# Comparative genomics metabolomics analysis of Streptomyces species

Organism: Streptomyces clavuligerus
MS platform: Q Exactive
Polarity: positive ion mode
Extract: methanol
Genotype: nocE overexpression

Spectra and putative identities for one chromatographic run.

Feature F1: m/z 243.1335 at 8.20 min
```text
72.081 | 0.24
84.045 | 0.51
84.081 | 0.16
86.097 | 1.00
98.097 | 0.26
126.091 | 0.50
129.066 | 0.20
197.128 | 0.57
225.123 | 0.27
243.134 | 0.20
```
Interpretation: Ion formula C11H19N2O4+; adduct and structure open.
Peak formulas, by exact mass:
72.081 C4H10N+ (loss of C7H9NO4)
84.045 C4H6NO+ (loss of C7H13NO3)
84.081 C5H10N+ (loss of C6H9NO4)
86.097 C5H12N+ (loss of C6H7NO4)
98.097 C6H12N+ (loss of C5H7NO4)
126.091 C7H12NO+ (loss of C4H7NO3)
129.066 C5H9N2O2+ (loss of C6H10O2)
197.128 C10H17N2O2+ (loss of CH2O2)
225.123 C11H17N2O3+ (loss of H2O)
243.134 C11H19N2O4+ (precursor)

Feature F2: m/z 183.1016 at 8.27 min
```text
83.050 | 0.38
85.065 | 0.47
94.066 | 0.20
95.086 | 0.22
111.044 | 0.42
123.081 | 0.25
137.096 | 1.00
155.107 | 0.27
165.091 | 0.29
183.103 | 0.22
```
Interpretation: Ion formula C10H15O3+; adduct and structure open.
Peak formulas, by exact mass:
83.050 C5H7O+ (loss of C5H8O2)
85.065 C5H9O+ (loss of C5H6O2)
95.086 C7H11+ (loss of C3H4O3)
111.044 C6H7O2+ (loss of C4H8O)
123.081 C8H11O+ (loss of C2H4O2)
137.096 C9H13O+ (loss of CH2O2)
155.107 C9H15O2+ (loss of CO)
165.091 C10H13O2+ (loss of H2O)
183.103 C10H15O3+ (precursor)

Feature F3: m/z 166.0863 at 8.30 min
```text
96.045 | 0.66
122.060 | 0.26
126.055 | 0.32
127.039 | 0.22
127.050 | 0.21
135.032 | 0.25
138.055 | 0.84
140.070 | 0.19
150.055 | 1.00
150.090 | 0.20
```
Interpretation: Ion formula C9H12NO2+; adduct and structure open.
Peak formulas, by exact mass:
96.045 C5H6NO+ (loss of C4H6O)
122.060 C7H8NO+ (loss of C2H4O)
126.055 C6H8NO2+ (loss of C3H4)
138.055 C7H8NO2+ (loss of C2H4)
140.070 C7H10NO2+ (loss of C2H2)
150.055 C8H8NO2+ (loss of CH4)

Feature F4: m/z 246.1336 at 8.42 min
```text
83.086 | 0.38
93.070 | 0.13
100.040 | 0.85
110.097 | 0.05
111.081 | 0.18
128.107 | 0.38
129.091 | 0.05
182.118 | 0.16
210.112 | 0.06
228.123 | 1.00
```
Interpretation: Likely formula C11H19NO5 ([M+H]+, ion C11H20NO5+). Likely class: Fatty Acyls.
Peak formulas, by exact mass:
83.086 C6H11+ (loss of C5H9NO5)
93.070 C7H9+ (loss of C4H11NO5)
100.040 C4H6NO2+ (loss of C7H14O3)
110.097 C7H12N+ (loss of C4H8O5)
111.081 C7H11O+ (loss of C4H9NO4)
128.107 C7H14NO+ (loss of C4H6O4)
129.091 C7H13O2+ (loss of C4H7NO3)
182.118 C10H16NO2+ (loss of CH2O2 + H2O)
210.112 C11H16NO3+ (loss of 2 H2O)
228.123 C11H18NO4+ (loss of H2O)
Structure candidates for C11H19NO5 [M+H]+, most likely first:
O=C(O)CCCCCCNC(=O)CCC(=O)O (in silico) 0.14
6-(3-carboxypropanoylamino)-2-methylhexanoic acid, CC(CCCCNC(=O)CCC(=O)O)C(=O)O 0.05
not listed 0.81

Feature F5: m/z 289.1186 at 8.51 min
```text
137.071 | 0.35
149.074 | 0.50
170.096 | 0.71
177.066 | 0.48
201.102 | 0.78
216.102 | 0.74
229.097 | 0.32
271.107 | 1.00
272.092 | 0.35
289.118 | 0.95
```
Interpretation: Likely formula C15H16N2O4 ([M+H]+, ion C15H17N2O4+).
Peak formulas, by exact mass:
137.071 C7H9N2O+ (loss of C8H8O3)
170.096 C12H12N+ (loss of C3H5NO4)
177.066 C9H9N2O2+ (loss of C6H8O2)
201.102 C12H13N2O+ (loss of C3H4O3)
216.102 C13H14NO2+ (loss of C2H3NO2)
229.097 C13H13N2O2+ (loss of C2H4O2)
271.107 C15H15N2O3+ (loss of H2O)
272.092 C15H14NO4+ (loss of NH3)
289.118 C15H17N2O4+ (precursor)

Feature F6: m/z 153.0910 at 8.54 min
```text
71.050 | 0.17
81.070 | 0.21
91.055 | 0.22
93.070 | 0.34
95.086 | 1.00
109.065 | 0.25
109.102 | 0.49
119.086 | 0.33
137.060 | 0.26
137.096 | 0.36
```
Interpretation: Ion formula C9H13O2+; adduct and structure open.
Peak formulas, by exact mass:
71.050 C4H7O+ (loss of C5H6O)
81.070 C6H9+ (loss of C3H4O2)
91.055 C7H7+ (loss of C2H6O2)
93.070 C7H9+ (loss of C2H4O2)
95.086 C7H11+ (loss of C2H2O2)
109.065 C7H9O+ (loss of C2H4O)
109.102 C8H13+ (loss of CO2)
137.060 C8H9O2+ (loss of CH4)

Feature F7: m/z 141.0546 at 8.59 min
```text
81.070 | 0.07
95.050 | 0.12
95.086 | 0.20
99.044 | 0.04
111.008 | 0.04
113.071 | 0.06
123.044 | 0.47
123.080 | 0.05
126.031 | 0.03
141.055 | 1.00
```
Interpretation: Likely formula C7H8O3 ([M+H]+, ion C7H9O3+).
Peak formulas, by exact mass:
95.050 C6H7O+ (loss of CH2O2)
99.044 C5H7O2+ (loss of C2H2O)
111.008 C5H3O3+ (loss of C2H6)
123.044 C7H7O2+ (loss of H2O)
141.055 C7H9O3+ (precursor)

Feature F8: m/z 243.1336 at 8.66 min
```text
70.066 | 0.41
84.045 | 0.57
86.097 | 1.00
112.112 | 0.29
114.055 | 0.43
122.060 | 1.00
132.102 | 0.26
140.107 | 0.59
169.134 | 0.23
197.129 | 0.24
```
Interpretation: Ion formula C11H19N2O4+; adduct and structure open.
Peak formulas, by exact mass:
70.066 C4H8N+ (loss of C7H11NO4)
84.045 C4H6NO+ (loss of C7H13NO3)
86.097 C5H12N+ (loss of C6H7NO4)
112.112 C7H14N+ (loss of C4H5NO4)
114.055 C5H8NO2+ (loss of C6H11NO2)
122.060 C7H8NO+ (loss of C4H11NO3)
132.102 C6H14NO2+ (loss of C5H5NO2)
140.107 C8H14NO+ (loss of C3H5NO3)
169.134 C9H17N2O+ (loss of C2H2O3)
197.129 C10H17N2O2+ (loss of CH2O2)

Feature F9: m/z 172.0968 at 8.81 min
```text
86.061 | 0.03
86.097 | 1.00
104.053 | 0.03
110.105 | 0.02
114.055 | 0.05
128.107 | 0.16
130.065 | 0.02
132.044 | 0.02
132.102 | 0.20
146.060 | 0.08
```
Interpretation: Ion formula C8H14NO3+; adduct and structure open.
Peak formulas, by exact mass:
86.097 C5H12N+ (loss of C3H2O3)
114.055 C5H8NO2+ (loss of C3H6O)
128.107 C7H14NO+ (loss of CO2)

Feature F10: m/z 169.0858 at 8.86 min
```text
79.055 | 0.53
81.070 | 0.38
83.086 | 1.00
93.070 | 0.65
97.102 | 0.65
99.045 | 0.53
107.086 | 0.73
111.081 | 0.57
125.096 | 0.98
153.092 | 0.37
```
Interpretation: Formula only (level 4): C9H12O3, [M+H]+.
Peak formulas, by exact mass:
79.055 C6H7+ (loss of C3H6O3)
81.070 C6H9+ (loss of C3H4O3)
83.086 C6H11+ (loss of C3H2O3)
93.070 C7H9+ (loss of C2H4O3)
97.102 C7H13+ (loss of C2O3)
99.045 C5H7O2+ (loss of C4H6O)
107.086 C8H11+ (loss of CH2O3)
111.081 C7H11O+ (loss of C2H2O2)
125.096 C8H13O+ (loss of CO2)

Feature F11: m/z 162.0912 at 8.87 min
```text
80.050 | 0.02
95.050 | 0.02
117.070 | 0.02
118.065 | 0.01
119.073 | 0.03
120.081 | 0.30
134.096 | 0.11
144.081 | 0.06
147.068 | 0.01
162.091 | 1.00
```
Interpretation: Ion formula C10H12NO+; adduct and structure open.
Peak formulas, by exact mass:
80.050 C5H6N+ (loss of C5H6O)
95.050 C6H7O+ (loss of C4H5N)
117.070 C9H9+ (loss of CH3NO)
118.065 C8H8N+ (loss of C2H4O)
120.081 C8H10N+ (loss of C2H2O)
134.096 C9H12N+ (loss of CO)
144.081 C10H10N+ (loss of H2O)
162.091 C10H12NO+ (precursor)

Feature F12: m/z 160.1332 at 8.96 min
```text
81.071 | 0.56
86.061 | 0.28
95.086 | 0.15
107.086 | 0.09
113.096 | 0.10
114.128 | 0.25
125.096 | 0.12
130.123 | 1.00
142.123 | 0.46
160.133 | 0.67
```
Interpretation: Ion formula C8H18NO2+; adduct and structure open.
Peak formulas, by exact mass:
81.071 C6H9+ (loss of C2H9NO2)
86.061 C4H8NO+ (loss of C4H10O)
95.086 C7H11+ (loss of CH7NO2)
107.086 C8H11+ (loss of 2 H2O + NH3)
113.096 C7H13O+ (loss of CH5NO)
114.128 C7H16N+ (loss of CH2O2)
125.096 C8H13O+ (loss of H2O + NH3)
130.123 C7H16NO+ (loss of CH2O)
142.123 C8H16NO+ (loss of H2O)
160.133 C8H18NO2+ (precursor)

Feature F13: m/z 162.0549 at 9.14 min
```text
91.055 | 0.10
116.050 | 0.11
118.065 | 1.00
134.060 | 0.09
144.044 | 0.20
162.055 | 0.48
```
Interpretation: [M+H]+, C9H7NO2, O=C(O)c1c[nH]c2ccccc12, Indole-3-carboxylic acid [level 2] No standard was run, so an isomer is possible. (Indoles and derivatives).
Peak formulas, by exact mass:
91.055 C7H7+ (loss of C2HNO2)
116.050 C8H6N+ (loss of CH2O2)
118.065 C8H8N+ (loss of CO2)
134.060 C8H8NO+ (loss of CO)
144.044 C9H6NO+ (loss of H2O)
162.055 C9H8NO2+ (precursor)

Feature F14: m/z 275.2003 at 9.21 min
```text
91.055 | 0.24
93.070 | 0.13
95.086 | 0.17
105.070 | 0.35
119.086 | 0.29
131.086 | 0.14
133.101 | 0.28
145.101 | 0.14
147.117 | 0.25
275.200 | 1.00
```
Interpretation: Ion formula C18H27O2+; adduct and structure open. Likely class: Fatty Acyls.
Peak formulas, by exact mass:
91.055 C7H7+ (loss of C11H20O2)
93.070 C7H9+ (loss of C11H18O2)
95.086 C7H11+ (loss of C11H16O2)
105.070 C8H9+ (loss of C10H18O2)
119.086 C9H11+ (loss of C9H16O2)
131.086 C10H11+ (loss of C8H16O2)
133.101 C10H13+ (loss of C8H14O2)
145.101 C11H13+ (loss of C7H14O2)
147.117 C11H15+ (loss of C7H12O2)
275.200 C18H27O2+ (precursor)

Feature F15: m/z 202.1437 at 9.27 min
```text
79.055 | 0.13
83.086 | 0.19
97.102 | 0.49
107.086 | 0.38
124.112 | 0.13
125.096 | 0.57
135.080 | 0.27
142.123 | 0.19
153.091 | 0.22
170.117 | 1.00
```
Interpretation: Likely formula C10H19NO3 ([M+H]+, ion C10H20NO3+). Likely class: Fatty Acyls.
Peak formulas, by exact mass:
79.055 C6H7+ (loss of C4H13NO3)
83.086 C6H11+ (loss of C4H9NO3)
97.102 C7H13+ (loss of C3H7NO3)
107.086 C8H11+ (loss of C2H9NO3)
124.112 C8H14N+ (loss of C2H6O3)
125.096 C8H13O+ (loss of C2H7NO2)
135.080 C9H11O+ (loss of CH9NO2)
142.123 C8H16NO+ (loss of C2H4O2)
153.091 C9H13O2+ (loss of CH7NO)
170.117 C9H16NO2+ (loss of CH4O)
Structure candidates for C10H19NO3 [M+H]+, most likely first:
methyl 9-amino-9-oxononanoate, COC(=O)CCCCCCCC(N)=O 0.42
10-amino-10-oxodecanoic acid, NC(=O)CCCCCCCCC(=O)O 0.03
8-amino-3,6-dimethyl-8-oxooctanoic acid, CC(CCC(C)CC(=O)O)CC(N)=O 0.03
not listed 0.52

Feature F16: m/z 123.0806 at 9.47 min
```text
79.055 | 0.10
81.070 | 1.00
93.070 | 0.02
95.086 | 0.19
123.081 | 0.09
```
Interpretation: Ion formula C8H11O+; adduct and structure open.
Peak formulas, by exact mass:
79.055 C6H7+ (loss of C2H4O)
81.070 C6H9+ (loss of C2H2O)
95.086 C7H11+ (loss of CO)
123.081 C8H11O+ (precursor)

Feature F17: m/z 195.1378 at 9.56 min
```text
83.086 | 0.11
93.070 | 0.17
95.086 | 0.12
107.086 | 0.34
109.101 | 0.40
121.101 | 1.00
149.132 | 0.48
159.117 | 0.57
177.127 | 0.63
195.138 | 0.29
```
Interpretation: Ion formula C12H19O2+; adduct and structure open.
Peak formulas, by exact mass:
83.086 C6H11+ (loss of C6H8O2)
93.070 C7H9+ (loss of C5H10O2)
95.086 C7H11+ (loss of C5H8O2)
107.086 C8H11+ (loss of C4H8O2)
109.101 C8H13+ (loss of C4H6O2)
121.101 C9H13+ (loss of C3H6O2)
149.132 C11H17+ (loss of CH2O2)
159.117 C12H15+ (loss of 2 H2O)
177.127 C12H17O+ (loss of H2O)
195.138 C12H19O2+ (precursor)

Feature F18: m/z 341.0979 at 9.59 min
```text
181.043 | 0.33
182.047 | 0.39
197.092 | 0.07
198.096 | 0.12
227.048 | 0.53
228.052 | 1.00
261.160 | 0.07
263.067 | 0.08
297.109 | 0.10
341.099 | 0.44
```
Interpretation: No annotation.

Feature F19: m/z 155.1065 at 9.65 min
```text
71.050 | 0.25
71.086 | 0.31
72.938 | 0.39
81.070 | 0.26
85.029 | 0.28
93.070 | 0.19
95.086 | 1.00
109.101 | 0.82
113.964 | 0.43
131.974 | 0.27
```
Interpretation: Ion formula C9H15O2+; adduct and structure open.
Peak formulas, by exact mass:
71.050 C4H7O+ (loss of C5H8O)
71.086 C5H11+ (loss of C4H4O2)
81.070 C6H9+ (loss of C3H6O2)
85.029 C4H5O2+ (loss of C5H10)
93.070 C7H9+ (loss of C2H6O2)
95.086 C7H11+ (loss of C2H4O2)
109.101 C8H13+ (loss of CH2O2)
Structure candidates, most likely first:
5-pentyl-3H-furan-2-one, CCCCCC1=CCC(=O)O1 as [M+H]+ 0.08
4-oxononanoic acid, CCCCCC(=O)CCC(=O)O as [M+H-H2O]+ 0.06
not listed 0.86

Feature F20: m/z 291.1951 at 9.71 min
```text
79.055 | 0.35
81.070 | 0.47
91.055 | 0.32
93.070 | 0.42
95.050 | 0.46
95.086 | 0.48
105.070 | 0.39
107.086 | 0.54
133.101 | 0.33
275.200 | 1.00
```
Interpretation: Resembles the [M+H-2H2O]+ spectrum of FA 18:2;O3 (m/z 293.2111); the precursor differs by -H2. (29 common, 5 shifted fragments) That gives C18H27O3+. The formula is firmer than the structure.
Peak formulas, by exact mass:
79.055 C6H7+
81.070 C6H9+
91.055 C7H7+
93.070 C7H9+ (loss of C11H18O3)
95.050 C6H7O+ (loss of C12H20O2)
95.086 C7H11+ (loss of C11H16O3)
105.070 C8H9+ (loss of C10H18O3)
107.086 C8H11+ (loss of C10H16O3)
133.101 C10H13+ (loss of C8H14O3)
